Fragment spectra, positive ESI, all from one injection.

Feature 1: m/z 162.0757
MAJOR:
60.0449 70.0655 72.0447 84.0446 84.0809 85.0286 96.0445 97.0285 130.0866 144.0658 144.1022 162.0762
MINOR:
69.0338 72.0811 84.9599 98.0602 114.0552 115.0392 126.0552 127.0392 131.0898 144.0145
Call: Composition C6H12NO4+; not identified further. Estimated probability 1.00. Observed at 13 s.

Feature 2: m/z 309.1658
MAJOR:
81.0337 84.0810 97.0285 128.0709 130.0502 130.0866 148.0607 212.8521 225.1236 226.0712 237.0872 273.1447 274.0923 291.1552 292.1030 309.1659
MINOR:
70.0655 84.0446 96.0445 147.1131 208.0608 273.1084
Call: Likely formula C12H24N2O7 ([M+H]+, ion C12H25N2O7+). Likely class: Carboxylic acids and derivatives. Estimated probability 0.97. Observed at 15 s.
Candidates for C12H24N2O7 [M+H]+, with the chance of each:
fructosyl-lysine, NC(CCCCNCC(=O)C(O)C(O)C(O)CO)C(=O)O 0.36
NC(CCCCNCC1(O)OCC(O)C(O)C1O)C(=O)O 0.08
NCCCCC(NCC(=O)C(O)C(O)C(O)CO)C(=O)O 0.05
e-Fructoselysine, NC(CCCCNCC1(O)OC(CO)C(O)C1O)C(=O)O 0.05
NCCCCC(NCC1(O)OC(CO)C(O)C1O)C(=O)O 0.04
other 0.42

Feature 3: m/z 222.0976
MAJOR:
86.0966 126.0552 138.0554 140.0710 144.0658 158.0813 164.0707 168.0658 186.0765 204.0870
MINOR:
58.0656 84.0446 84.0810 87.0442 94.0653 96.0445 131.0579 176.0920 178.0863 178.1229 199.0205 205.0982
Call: Fragments: 204.0870 C8H14NO5+, 186.0765 C8H12NO4+, 138.0554 C7H8NO2+. Likely formula C8H15NO6 ([M+H]+, ion C8H16NO6+). Likely class: Organooxygen compounds. Estimated probability 0.94. Observed at 19 s.
Candidates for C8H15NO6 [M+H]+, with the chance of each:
N-Acetyl-D-Mannosamine, CC(=O)NC(C=O)C(O)C(O)C(O)CO 0.11
N-acetylglucosamine, CC(=O)NC1C(O)OC(CO)C(O)C1O 0.10
CN(C=O)C1C(O)OC(CO)C(O)C1O 0.04
other 0.75

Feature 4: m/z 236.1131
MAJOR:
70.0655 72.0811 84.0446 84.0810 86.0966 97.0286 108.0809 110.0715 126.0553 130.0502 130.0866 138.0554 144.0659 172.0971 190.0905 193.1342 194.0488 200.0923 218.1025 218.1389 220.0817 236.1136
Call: Likely formula C9H17NO6 ([M+H]+, ion C9H18NO6+). Estimated probability 0.97. Observed at 19 s.
Candidates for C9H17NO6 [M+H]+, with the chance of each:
CCC(=O)NC1C(O)OC(CO)C(O)C1O 0.16
CCC(=O)NC(C=O)C(O)C(O)C(O)CO 0.07
COC1C(O)C(CO)OC(O)C1NC(C)=O 0.06
N-[3,4,5-trihydroxy-6-(hydroxymethyl)oxan-2-yl]propanamide, CCC(=O)NC1OC(CO)C(O)C(O)C1O 0.05
Methyl 2-acetamido-2-deoxy-glucopyranoside, COC1OC(CO)C(O)C(O)C1NC(C)=O 0.04
other 0.62

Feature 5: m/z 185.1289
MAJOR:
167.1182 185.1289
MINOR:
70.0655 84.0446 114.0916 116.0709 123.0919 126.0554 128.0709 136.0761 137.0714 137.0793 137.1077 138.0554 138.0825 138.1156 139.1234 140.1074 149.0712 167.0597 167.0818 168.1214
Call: Composition C9H17N2O2+; not identified further. Estimated probability 1.00. Observed at 20 s.

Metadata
Source: Homo sapiens
MS platform: Q Exactive
Study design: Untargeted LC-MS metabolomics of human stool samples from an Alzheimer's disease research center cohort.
Run details: material: stool
Dataset: U19 Stanford ADRC Samples
Tags: metabolomics, stool samples
